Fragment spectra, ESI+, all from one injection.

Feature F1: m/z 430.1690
59.049 ... 25 C3H7O+; 86.096 ... 32; 217.085 ... 15 C13H13O3+; 229.085 ... 17 C14H13O3+; 231.100 ... 16 C14H15O3+ loss of C5H13NO7
239.147 ... 17 C10H23O6+ loss of C9H5NO4; 243.100 ... 18; 247.095 ... 19 C14H15O4+ loss of C5H13NO6; 251.184 ... 23; 261.110 ... 16 C15H17O4+ loss of C4H11NO6
271.094 ... 16 C16H15O4+ loss of C3H13NO6; 275.090 ... 20; 275.126 ... 18 C16H19O4+ loss of C3H9NO6; 285.111 ... 16 C17H17O4+ loss of C2H11NO6; 287.124 ... 20
289.105 ... 21 C16H17O5+ loss of C3H11NO5; 303.085 ... 17 C16H15O6+ loss of C3H13NO4; 303.121 ... 31 C17H19O5+ loss of C2H9NO5; 307.116 ... 18 C16H19O6+ loss of C3H9NO4; 317.100 ... 42 C17H17O6+ loss of C2H11NO4
321.095 ... 17 C16H17O7+ loss of C3H11NO3; 321.131 ... 17 C17H21O6+ loss of C2H7NO4; 331.116 ... 41 C18H19O6+ loss of CH9NO4; 331.153 ... 18; 335.110 ... 35 C17H19O7+ loss of C2H9NO3
345.094 ... 19 C18H17O7+ loss of CH11NO3; 349.126 ... 59 C18H21O7+ loss of CH7NO3; 353.121 ... 18 C17H21O8+ loss of C2H7NO2; 359.110 ... 22 C19H19O7+ loss of H9NO3; 363.105 ... 37 C18H19O8+ loss of CH9NO2
367.137 ... 40 C18H23O8+ loss of CH5NO2; 377.119 ... 73; 377.160 ... 31; 381.116 ... 35 C18H21O9+ loss of CH7NO; 395.132 ... 100 C19H23O9+ loss of H2O + NH3
413.141 ... 52 C19H25O10+ loss of NH3
Identity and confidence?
Composition C19H28NO10+; not identified further. Confidence 1.00. Elutes at 225 s.

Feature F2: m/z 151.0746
67.054 ... 6 C5H7+ loss of C4H4O2; 68.982 ... 6; 79.054 ... 8 C6H7+ loss of C3H4O2; 81.033 ... 100 C5H5O+ loss of C4H6O; 81.069 ... 7 C6H9+ loss of C3H2O2
82.013 ... 14; 86.992 ... 8; 91.054 ... 6 C7H7+ loss of C2H4O2; 93.069 ... 4 C7H9+ loss of C2H2O2; 95.049 ... 6 C6H7O+ loss of C3H4O
95.085 ... 17 C7H11+ loss of C2O2; 100.024 ... 22; 105.003 ... 8; 105.069 ... 23 C8H9+ loss of CH2O2; 107.085 ... 6 C8H11+ loss of CO2
109.064 ... 18 C7H9O+ loss of C2H2O; 110.008 ... 13; 118.034 ... 8; 123.080 ... 31 C8H11O+ loss of CO; 128.019 ... 63
133.064 ... 8 C9H9O+ loss of H2O; 146.029 ... 11; 151.075 ... 80 C9H11O2+ (precursor)
Annotation?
Composition C9H11O2+; not identified further. Confidence 1.00. Elutes at 226 s.

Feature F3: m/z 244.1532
70.065 ... 6; 86.096 ... 6; 95.049 ... 77 C6H7O+ loss of C6H15NO3; 127.075 ... 27 C7H11O2+ loss of C5H11NO2; 130.086 ... 7
131.089 ... 6; 149.096 ... 5 C10H13O+ loss of C2H9NO3; 151.075 ... 100 C9H11O2+ loss of C3H11NO2; 167.069 ... 5 C9H11O3+ loss of C3H11NO; 191.106 ... 6 C12H15O2+ loss of 2 H2O + NH3
209.116 ... 43 C12H17O3+ loss of H2O + NH3; 212.091 ... 6; 227.090 ... 4
Identity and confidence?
Likely formula C12H18O4 ([M+NH4]+, ion C12H22NO4+). Confidence 0.96. Elutes at 226 s.

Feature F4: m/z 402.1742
89.059 ... 47 C4H9O2+; 133.085 ... 27 C6H13O3+; 189.090 ... 18 C12H13O2+; 205.085 ... 28 C12H13O3+ loss of C6H15NO6; 215.106 ... 21 C14H15O2+ loss of C4H13NO7
219.100 ... 18 C13H15O3+ loss of C5H13NO6; 233.080 ... 20; 233.116 ... 18 C14H17O3+ loss of C4H11NO6; 243.100 ... 23 C15H15O3+ loss of C3H13NO6; 247.095 ... 22
261.111 ... 34 C15H17O4+ loss of C3H11NO5; 271.094 ... 21 C16H15O4+ loss of C2H13NO5; 275.090 ... 24 C15H15O5+ loss of C3H13NO4; 275.126 ... 18 C16H19O4+ loss of C2H9NO5; 289.070 ... 18 C15H13O6+ loss of C3H15NO3
289.105 ... 47 C16H17O5+ loss of C2H11NO4; 293.101 ... 29 C15H17O6+ loss of C3H11NO3; 303.121 ... 43 C17H19O5+ loss of CH9NO4; 307.079 ... 25 C15H15O7+ loss of C3H13NO2; 307.116 ... 43 C16H19O6+ loss of C2H9NO3
317.100 ... 22 C17H17O6+ loss of CH11NO3; 321.095 ... 39 C16H17O7+ loss of C2H11NO2; 321.132 ... 64 C17H21O6+ loss of CH7NO3; 325.126 ... 22 C16H21O7+ loss of C2H7NO2; 331.115 ... 32 C18H19O6+ loss of H9NO3
335.111 ... 45 C17H19O7+ loss of CH9NO2; 339.105 ... 47 C16H19O8+ loss of C2H9NO; 339.141 ... 30 C17H23O7+ loss of CH5NO2; 349.089 ... 31; 349.126 ... 72 C18H21O7+ loss of 2 H2O + NH3
353.083 ... 23; 353.121 ... 28 C17H21O8+ loss of CH7NO; 367.099 ... 60; 367.137 ... 100 C18H23O8+ loss of H2O + NH3; 385.110 ... 31
385.153 ... 39
Annotation?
Likely formula C18H24O9 ([M+NH4]+, ion C18H28NO9+). Confidence 0.96. Elutes at 226 s.

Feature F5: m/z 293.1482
56.049 ... 1 C3H6N+; 119.085 ... 1 C9H11+ loss of C6H10N2O4; 122.059 ... 5 C7H8NO+ loss of C8H13NO3; 124.075 ... 25 C7H10NO+ loss of C8H11NO3; 136.075 ... 2 C8H10NO+ loss of C7H11NO3
159.079 ... 1 C11H11O+ loss of C4H10N2O3; 159.116 ... 1 C12H15+ loss of C3H6N2O4; 161.095 ... 1 C11H13O+ loss of C4H8N2O3; 161.131 ... 1 C12H17+ loss of C3H4N2O4; 163.074 ... 1 C10H11O2+ loss of C5H10N2O2
163.111 ... 2 C11H15O+ loss of C4H6N2O3; 164.070 ... 1 C9H10NO2+ loss of C6H11NO2; 170.088 ... 1; 173.095 ... 1 C12H13O+ loss of C3H8N2O3; 177.090 ... 1 C11H13O2+ loss of C4H8N2O2
177.126 ... 2 C12H17O+ loss of C3H4N2O3; 187.074 ... 1 C12H11O2+ loss of C3H10N2O2; 187.110 ... 2 C13H15O+ loss of C2H6N2O3; 202.121 ... 1 C13H16NO+ loss of C2H5NO3; 204.138 ... 2 C13H18NO+ loss of C2H3NO3
205.085 ... 1 C12H13O3+ loss of C3H8N2O; 215.069 ... 1 C13H11O3+ loss of C2H10N2O; 215.106 ... 1 C14H15O2+ loss of CH6N2O2; 220.132 ... 2 C13H18NO2+ loss of C2H3NO2; 230.117 ... 2 C14H16NO2+ loss of CH5NO2
232.132 ... 3 C14H18NO2+ loss of CH3NO2; 233.129 ... 4; 247.095 ... 1 C14H15O4+ loss of CH6N2; 247.145 ... 2; 248.127 ... 7 C14H18NO3+ loss of CH3NO
261.085 ... 1; 261.122 ... 6 C14H17N2O3+ loss of CH4O; 275.100 ... 1; 275.136 ... 7 C15H19N2O3+ loss of H2O; 276.121 ... 5 C15H18NO4+ loss of NH3
293.148 ... 100 C15H21N2O4+ (precursor)
Best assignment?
Composition C15H21N2O4+; not identified further. Confidence 0.99. Elutes at 227 s.

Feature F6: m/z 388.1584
86.096 ... 19; 89.059 ... 24 C4H9O2+; 133.085 ... 16 C6H13O3+; 175.074 ... 15 C11H11O2+; 187.074 ... 16 C12H11O2+
189.090 ... 15 C12H13O2+ loss of C5H13NO7; 201.089 ... 15 C13H13O2+ loss of C4H13NO7; 203.105 ... 17 C13H15O2+ loss of C4H11NO7; 219.100 ... 17 C13H15O3+ loss of C4H11NO6; 229.085 ... 21 C14H13O3+ loss of C3H13NO6
231.100 ... 17 C14H15O3+ loss of C3H11NO6; 233.079 ... 20; 247.095 ... 25 C14H15O4+ loss of C3H11NO5; 251.090 ... 15 C13H15O5+ loss of C4H11NO4; 257.079 ... 18 C15H13O4+ loss of C2H13NO5
261.074 ... 17 C14H13O5+ loss of C3H13NO4; 261.110 ... 23 C15H17O4+ loss of C2H9NO5; 265.107 ... 24; 275.090 ... 37 C15H15O5+ loss of C2H11NO4; 279.122 ... 19
289.105 ... 35 C16H17O5+ loss of CH9NO4; 293.100 ... 36 C15H17O6+ loss of C2H9NO3; 303.085 ... 21 C16H15O6+ loss of CH11NO3; 307.116 ... 58 C16H19O6+ loss of CH7NO3; 307.152 ... 15
311.110 ... 30 C15H19O7+ loss of C2H7NO2; 317.101 ... 19 C17H17O6+ loss of H9NO3; 317.137 ... 16; 321.095 ... 41 C16H17O7+ loss of CH9NO2; 325.126 ... 48 C16H21O7+ loss of CH5NO2
335.110 ... 66 C17H19O7+ loss of 2 H2O + NH3; 335.147 ... 28; 339.105 ... 32 C16H19O8+ loss of CH7NO; 353.121 ... 100 C17H21O8+ loss of H2O + NH3; 353.158 ... 26
371.129 ... 49
What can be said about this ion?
Composition C17H26NO9+; not identified further. Class: Prenol lipids. Confidence 1.00. Elutes at 229 s.

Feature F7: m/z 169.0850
79.054 ... 4 C6H7+ loss of C3H6O3; 81.069 ... 38 C6H9+ loss of C3H4O3; 95.049 ... 5 C6H7O+ loss of C3H6O2; 109.064 ... 100 C7H9O+ loss of C2H4O2; 111.043 ... 11 C6H7O2+ loss of C3H6O
123.080 ... 25 C8H11O+ loss of CH2O2; 127.075 ... 15 C7H11O2+ loss of C2H2O; 137.059 ... 18 C8H9O2+ loss of CH4O
Identity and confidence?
Composition C9H13O3+; not identified further. Confidence 1.00. Elutes at 232 s.

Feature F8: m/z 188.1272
57.033 ... 21 C3H5O+ loss of C6H13NO2; 69.070 ... 6 C5H9+ loss of C4H9NO3; 79.054 ... 17 C6H7+ loss of C3H11NO3; 97.064 ... 30 C6H9O+ loss of C3H9NO2; 107.085 ... 46 C8H11+ loss of CH7NO3
114.091 ... 25; 125.095 ... 42 C8H13O+ loss of CH5NO2; 135.080 ... 9 C9H11O+ loss of 2 H2O + NH3; 153.090 ... 100 C9H13O2+ loss of H2O + NH3; 171.101 ... 71 C9H15O3+ loss of NH3
What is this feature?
Composition C9H18NO3+; not identified further. Confidence 1.00. Elutes at 233 s.

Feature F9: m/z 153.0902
55.018 ... 8 C3H3O+ loss of C6H10O; 55.054 ... 4 C4H7+ loss of C5H6O2; 57.033 ... 73 C3H5O+ loss of C6H8O; 67.054 ... 8 C5H7+ loss of C4H6O2; 69.033 ... 3 C4H5O+ loss of C5H8O
69.070 ... 15 C5H9+ loss of C4H4O2; 79.054 ... 77 C6H7+ loss of C3H6O2; 81.069 ... 7 C6H9+ loss of C3H4O2; 83.049 ... 4 C5H7O+ loss of C4H6O; 91.054 ... 5 C7H7+ loss of C2H6O2
93.033 ... 3 C6H5O+ loss of C3H8O; 93.069 ... 34 C7H9+ loss of C2H4O2; 95.049 ... 11 C6H7O+ loss of C3H6O; 97.064 ... 32 C6H9O+ loss of C3H4O; 107.049 ... 8 C7H7O+ loss of C2H6O
107.085 ... 46 C8H11+ loss of CH2O2; 109.064 ... 10 C7H9O+ loss of C2H4O; 109.101 ... 3 C8H13+ loss of CO2; 111.043 ... 8 C6H7O2+ loss of C3H6; 111.080 ... 34 C7H11O+ loss of C2H2O
117.069 ... 3 C9H9+ loss of 2 H2O; 125.059 ... 16 C7H9O2+ loss of C2H4; 125.095 ... 7 C8H13O+ loss of CO; 130.016 ... 5; 135.044 ... 5
135.080 ... 31 C9H11O+ loss of H2O; 153.090 ... 100 C9H13O2+ (precursor)
What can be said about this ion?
Composition C9H13O2+; not identified further. Confidence 1.00. Elutes at 233 s.

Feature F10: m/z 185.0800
79.054 ... 45 C6H7+ loss of C3H6O4; 81.069 ... 18 C6H9+ loss of C3H4O4; 83.049 ... 6 C5H7O+ loss of C4H6O3; 93.069 ... 5 C7H9+ loss of C2H4O4; 97.064 ... 28 C6H9O+ loss of C3H4O3
107.049 ... 48 C7H7O+ loss of C2H6O3; 107.085 ... 6 C8H11+ loss of CH2O4; 109.064 ... 28 C7H9O+ loss of C2H4O3; 111.043 ... 15 C6H7O2+ loss of C3H6O2; 112.075 ... 4
121.100 ... 8; 123.080 ... 5 C8H11O+ loss of CH2O3; 125.059 ... 100 C7H9O2+ loss of C2H4O2; 125.095 ... 5; 135.043 ... 33 C8H7O2+ loss of CH6O2
139.075 ... 13 C8H11O2+ loss of CH2O2; 149.095 ... 6; 153.054 ... 100 C8H9O3+ loss of CH4O; 167.069 ... 19 C9H11O3+ loss of H2O; 167.106 ... 8
185.080 ... 8 C9H13O4+ (precursor)
Annotation?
Composition C9H13O4+; not identified further. Confidence 0.99. Elutes at 235 s.

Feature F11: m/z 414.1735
70.065 ... 16; 99.044 ... 20 C5H7O2+; 215.106 ... 15 C14H15O2+ loss of C5H13NO7; 227.106 ... 13 C15H15O2+ loss of C4H13NO7; 229.084 ... 13
229.122 ... 15 C15H17O2+ loss of C4H11NO7; 231.100 ... 18 C14H15O3+ loss of C5H13NO6; 243.100 ... 14; 255.099 ... 16 C16H15O3+ loss of C3H13NO6; 259.096 ... 16
273.111 ... 28 C16H17O4+ loss of C3H11NO5; 287.126 ... 27 C17H19O4+ loss of C2H9NO5; 291.122 ... 17 C16H19O5+ loss of C3H9NO4; 301.106 ... 30 C17H17O5+ loss of C2H11NO4; 305.102 ... 19
305.137 ... 18 C17H21O5+ loss of C2H7NO4; 315.121 ... 32 C18H19O5+ loss of CH9NO4; 319.117 ... 23 C17H19O6+ loss of C2H9NO3; 329.101 ... 16 C18H17O6+ loss of CH11NO3; 333.095 ... 16 C17H17O7+ loss of C2H11NO2
333.131 ... 46 C18H21O6+ loss of CH7NO3; 337.128 ... 18; 343.115 ... 23 C19H19O6+ loss of H9NO3; 347.112 ... 28; 351.105 ... 25 C17H19O8+ loss of C2H9NO
351.142 ... 34 C18H23O7+ loss of CH5NO2; 361.126 ... 64 C19H21O7+ loss of 2 H2O + NH3; 361.164 ... 16; 364.144 ... 25; 365.123 ... 24
379.098 ... 34; 379.137 ... 100 C19H23O8+ loss of H2O + NH3; 382.154 ... 15; 396.173 ... 58; 397.109 ... 22
397.151 ... 61
Best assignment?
Likely formula C19H24O9 ([M+NH4]+, ion C19H28NO9+). Confidence 0.98. Elutes at 235 s.

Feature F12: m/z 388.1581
86.096 ... 44; 89.059 ... 23 C4H9O2+; 103.038 ... 20 C4H7O3+; 117.054 ... 42 C5H9O3+; 154.086 ... 17 C8H12NO2+
162.075 ... 17 C6H12NO4+; 186.111 ... 49 C9H16NO3+; 191.106 ... 15 C12H15O2+ loss of C5H11NO7; 203.106 ... 15 C13H15O2+ loss of C4H11NO7; 205.085 ... 25 C12H13O3+ loss of C5H13NO6
219.099 ... 26 C13H15O3+ loss of C4H11NO6; 229.084 ... 24 C14H13O3+ loss of C3H13NO6; 231.100 ... 17 C14H15O3+ loss of C3H11NO6; 233.080 ... 16; 247.095 ... 27 C14H15O4+ loss of C3H11NO5
257.080 ... 18 C15H13O4+ loss of C2H13NO5; 261.111 ... 16 C15H17O4+ loss of C2H9NO5; 265.106 ... 21 C14H17O5+ loss of C3H9NO4; 275.090 ... 38 C15H15O5+ loss of C2H11NO4; 279.085 ... 16 C14H15O6+ loss of C3H11NO3
279.121 ... 22 C15H19O5+ loss of C2H7NO4; 289.106 ... 24 C16H17O5+ loss of CH9NO4; 293.101 ... 41 C15H17O6+ loss of C2H9NO3; 303.085 ... 18 C16H15O6+ loss of CH11NO3; 307.116 ... 58 C16H19O6+ loss of CH7NO3
311.111 ... 22 C15H19O7+ loss of C2H7NO2; 317.137 ... 17; 321.096 ... 41 C16H17O7+ loss of CH9NO2; 325.127 ... 60 C16H21O7+ loss of CH5NO2; 335.111 ... 63 C17H19O7+ loss of 2 H2O + NH3
335.147 ... 35; 339.105 ... 35 C16H19O8+ loss of CH7NO; 353.121 ... 100 C17H21O8+ loss of H2O + NH3; 353.159 ... 32; 370.139 ... 15
371.129 ... 49
Which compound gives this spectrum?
Composition C17H26NO9+; not identified further. Confidence 1.00. Elutes at 235 s.

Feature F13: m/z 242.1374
105.069 ... 5 C8H9+ loss of C4H11NO4; 121.064 ... 4 C8H9O+ loss of C4H11NO3; 122.096 ... 15 C8H12N+ loss of C4H8O4; 123.080 ... 5 C8H11O+ loss of C4H9NO3; 136.111 ... 5 C9H14N+ loss of C3H6O4
138.091 ... 13 C8H12NO+ loss of C4H8O3; 150.091 ... 20 C9H12NO+ loss of C3H8O3; 164.106 ... 12 C10H14NO+ loss of C2H6O3; 166.085 ... 20 C9H12NO2+ loss of C3H8O2; 168.101 ... 9 C9H14NO2+ loss of C3H6O2
182.079 ... 8 C9H12NO3+ loss of C3H8O; 182.116 ... 9 C10H16NO2+ loss of C2H4O2; 192.101 ... 13 C11H14NO2+ loss of CH6O2; 210.076 ... 5; 210.111 ... 32 C11H16NO3+ loss of CH4O
224.127 ... 100 C12H18NO3+ loss of H2O; 225.111 ... 5 C12H17O4+ loss of NH3; 242.137 ... 94 C12H20NO4+ (precursor)
Identity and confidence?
Likely formula C12H19NO4 ([M+H]+, ion C12H20NO4+). Confidence 0.91. Elutes at 236 s.

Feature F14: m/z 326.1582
84.080 ... 8 C5H10N+; 95.085 ... 6 C7H11+; 175.111 ... 7 C12H15O+ loss of C4H9NO5; 177.090 ... 7 C11H13O2+ loss of C5H11NO4; 178.085 ... 19 C10H12NO2+ loss of C6H12O4
203.106 ... 9 C13H15O2+ loss of C3H9NO4; 206.080 ... 18 C11H12NO3+ loss of C5H12O3; 206.116 ... 6 C12H16NO2+ loss of C4H8O4; 217.121 ... 6 C14H17O2+ loss of C2H7NO4; 220.095 ... 20 C12H14NO3+ loss of C4H10O3
230.116 ... 9 C14H16NO2+ loss of C2H8O4; 234.076 ... 7; 234.111 ... 18 C13H16NO3+ loss of C3H8O3; 245.116 ... 7 C15H17O3+ loss of CH7NO3; 248.090 ... 28 C13H14NO4+ loss of C3H10O2
248.127 ... 11 C14H18NO3+ loss of C2H6O3; 252.122 ... 8 C13H18NO4+ loss of C3H6O2; 262.108 ... 7; 262.141 ... 6; 263.127 ... 7 C15H19O4+ loss of CH5NO2
266.101 ... 15 C13H16NO5+ loss of C3H8O; 266.137 ... 17 C14H20NO4+ loss of C2H4O2; 276.085 ... 15; 276.122 ... 10 C15H18NO4+ loss of CH6O2; 280.117 ... 10 C14H18NO5+ loss of C2H6O
280.153 ... 26 C15H22NO4+ loss of CH2O2; 284.111 ... 12 C13H18NO6+ loss of C3H6; 284.147 ... 7 C14H22NO5+ loss of C2H2O; 291.121 ... 16 C16H19O5+ loss of H2O + NH3; 294.096 ... 25
294.134 ... 13; 308.111 ... 26; 308.148 ... 16 C16H22NO5+ loss of H2O; 308.184 ... 9; 309.133 ... 20
326.159 ... 100 C16H24NO6+ (precursor)
What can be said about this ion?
Likely formula C16H23NO6 ([M+H]+, ion C16H24NO6+). Class: Carboxylic acids and derivatives. Confidence 0.94. Elutes at 236 s.

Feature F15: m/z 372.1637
70.065 ... 36; 89.059 ... 24 C4H9O2+; 98.059 ... 14; 117.054 ... 39 C5H9O3+; 133.085 ... 16 C6H13O3+
135.080 ... 16 C9H11O+; 195.112 ... 30; 203.106 ... 19 C13H15O2+ loss of C4H11NO6; 217.085 ... 21; 219.137 ... 28 C14H19O2+ loss of C3H7NO6
231.100 ... 28 C14H15O3+ loss of C3H11NO5; 245.115 ... 18 C15H17O3+ loss of C2H9NO5; 245.952 ... 41; 247.131 ... 20 C15H19O3+ loss of C2H7NO5; 249.110 ... 21 C14H17O4+ loss of C3H9NO4
259.095 ... 25 C15H15O4+ loss of C2H11NO4; 263.126 ... 18 C15H19O4+ loss of C2H7NO4; 266.101 ... 20 C13H16NO5+ loss of C4H10O3; 273.111 ... 27 C16H17O4+ loss of CH9NO4; 277.105 ... 39 C15H17O5+ loss of C2H9NO3
287.089 ... 15 C16H15O5+ loss of CH11NO3; 291.121 ... 53 C16H19O5+ loss of CH7NO3; 294.096 ... 28 C14H16NO6+ loss of C3H10O2; 295.117 ... 14 C15H19O6+ loss of C2H7NO2; 305.100 ... 29 C16H17O6+ loss of CH9NO2
309.095 ... 20 C15H17O7+ loss of C2H9NO; 309.131 ... 35 C16H21O6+ loss of CH5NO2; 319.116 ... 57 C17H19O6+ loss of 2 H2O + NH3; 319.152 ... 15; 322.127 ... 14 C16H20NO6+ loss of CH6O2
323.111 ... 27 C16H19O7+ loss of CH7NO; 337.090 ... 19; 337.126 ... 100 C17H21O7+ loss of H2O + NH3; 354.118 ... 14; 354.199 ... 33
355.137 ... 82 C17H23O8+ loss of NH3
What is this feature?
Composition C17H26NO8+; not identified further. Confidence 1.00. Elutes at 237 s.

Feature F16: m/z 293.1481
163.086 ... 100 C9H11N2O+ loss of C6H10O3; 176.093 ... 5; 249.122 ... 6 C13H17N2O3+ loss of C2H4O; 261.086 ... 7; 261.122 ... 8 C14H17N2O3+ loss of CH4O
264.121 ... 5 C14H18NO4+ loss of CH3N; 275.137 ... 10 C15H19N2O3+ loss of H2O; 276.121 ... 4 C15H18NO4+ loss of NH3; 293.148 ... 59 C15H21N2O4+ (precursor)
What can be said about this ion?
Composition C15H21N2O4+; not identified further. Confidence 0.91. Elutes at 237 s.

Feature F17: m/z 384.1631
95.049 ... 14 C6H7O+; 189.090 ... 16 C12H13O2+ loss of C6H13NO6; 215.106 ... 14 C14H15O2+ loss of C4H11NO6; 234.111 ... 14 C13H16NO3+ loss of C5H10O5; 243.100 ... 24 C15H15O3+ loss of C3H11NO5
252.122 ... 17 C13H18NO4+ loss of C5H8O4; 259.131 ... 14 C16H19O3+ loss of C2H7NO5; 261.111 ... 19 C15H17O4+ loss of C3H9NO4; 275.127 ... 17 C16H19O4+ loss of C2H7NO4; 278.103 ... 13
285.110 ... 15 C17H17O4+ loss of CH9NO4; 285.147 ... 14; 288.123 ... 14; 289.105 ... 28 C16H17O5+ loss of C2H9NO3; 303.121 ... 42 C17H19O5+ loss of CH7NO3
303.157 ... 15; 306.096 ... 20 C15H16NO6+ loss of C3H10O2; 306.133 ... 24; 307.118 ... 19; 317.101 ... 19 C17H17O6+ loss of CH9NO2
320.114 ... 14; 321.132 ... 46 C17H21O6+ loss of CH5NO2; 331.116 ... 37 C18H19O6+ loss of 2 H2O + NH3; 331.153 ... 18; 334.127 ... 25 C17H20NO6+ loss of CH6O2
335.114 ... 16; 348.147 ... 18; 349.089 ... 18; 349.127 ... 100 C18H21O7+ loss of H2O + NH3; 349.163 ... 25
352.101 ... 20; 352.138 ... 30; 366.111 ... 31; 366.153 ... 39 C18H24NO7+ loss of H2O; 367.138 ... 88 C18H23O8+ loss of NH3
367.175 ... 14
Best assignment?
Composition C18H26NO8+; not identified further. Confidence 1.00. Elutes at 239 s.

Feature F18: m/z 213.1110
71.049 ... 7 C4H7O+ loss of C7H10O3; 79.054 ... 12 C6H7+ loss of C5H10O4; 81.069 ... 9 C6H9+ loss of C5H8O4; 83.049 ... 7 C5H7O+ loss of C6H10O3; 83.085 ... 10 C6H11+ loss of C5H6O4
91.054 ... 10 C7H7+ loss of C4H10O4; 93.069 ... 26 C7H9+ loss of C4H8O4; 95.049 ... 49 C6H7O+ loss of C5H10O3; 97.064 ... 12 C6H9O+ loss of C5H8O3; 99.043 ... 33 C5H7O2+ loss of C6H10O2
107.049 ... 11 C7H7O+ loss of C4H10O3; 107.085 ... 29 C8H11+ loss of C3H6O4; 109.064 ... 21 C7H9O+ loss of C4H8O3; 111.043 ... 7 C6H7O2+ loss of C5H10O2; 111.080 ... 20 C7H11O+ loss of C4H6O3
113.059 ... 33 C6H9O2+ loss of C5H8O2; 117.069 ... 13 C9H9+ loss of C2H8O4; 121.064 ... 28 C8H9O+ loss of C3H8O3; 123.080 ... 7 C8H11O+ loss of C3H6O3; 125.059 ... 20 C7H9O2+ loss of C4H8O2
125.095 ... 10 C8H13O+ loss of C3H4O3; 135.080 ... 100 C9H11O+ loss of C2H6O3; 139.075 ... 18 C8H11O2+ loss of C3H6O2; 149.095 ... 20 C10H13O+ loss of CH2O2 + H2O; 151.111 ... 7 C10H15O+ loss of CH2O3
153.054 ... 24 C8H9O3+ loss of C3H8O; 153.090 ... 51 C9H13O2+ loss of C2H4O2; 155.069 ... 24 C8H11O3+ loss of C3H6O; 163.074 ... 83 C10H11O2+ loss of CH6O2; 167.069 ... 9 C9H11O3+ loss of C2H6O
167.105 ... 12 C10H15O2+ loss of CH2O2; 168.101 ... 10; 177.090 ... 22 C11H13O2+ loss of 2 H2O; 181.049 ... 10; 181.085 ... 99 C10H13O3+ loss of CH4O
195.101 ... 39 C11H15O3+ loss of H2O
Which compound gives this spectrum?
Composition C11H17O4+; not identified further. Confidence 1.00. Elutes at 239 s.

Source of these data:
Listed for the study as a whole: environmental samples, Synechococcus
Mass spectrometer: Q Exactive Plus
Preparation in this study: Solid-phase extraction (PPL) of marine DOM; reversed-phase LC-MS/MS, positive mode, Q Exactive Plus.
This injection: method: positive mode MS2, Q Exactive Plus; material: marine dissolved organic matter mixed with algal extract
Title: DOM Inter-Laboratory-LCMS-2021-Lab030
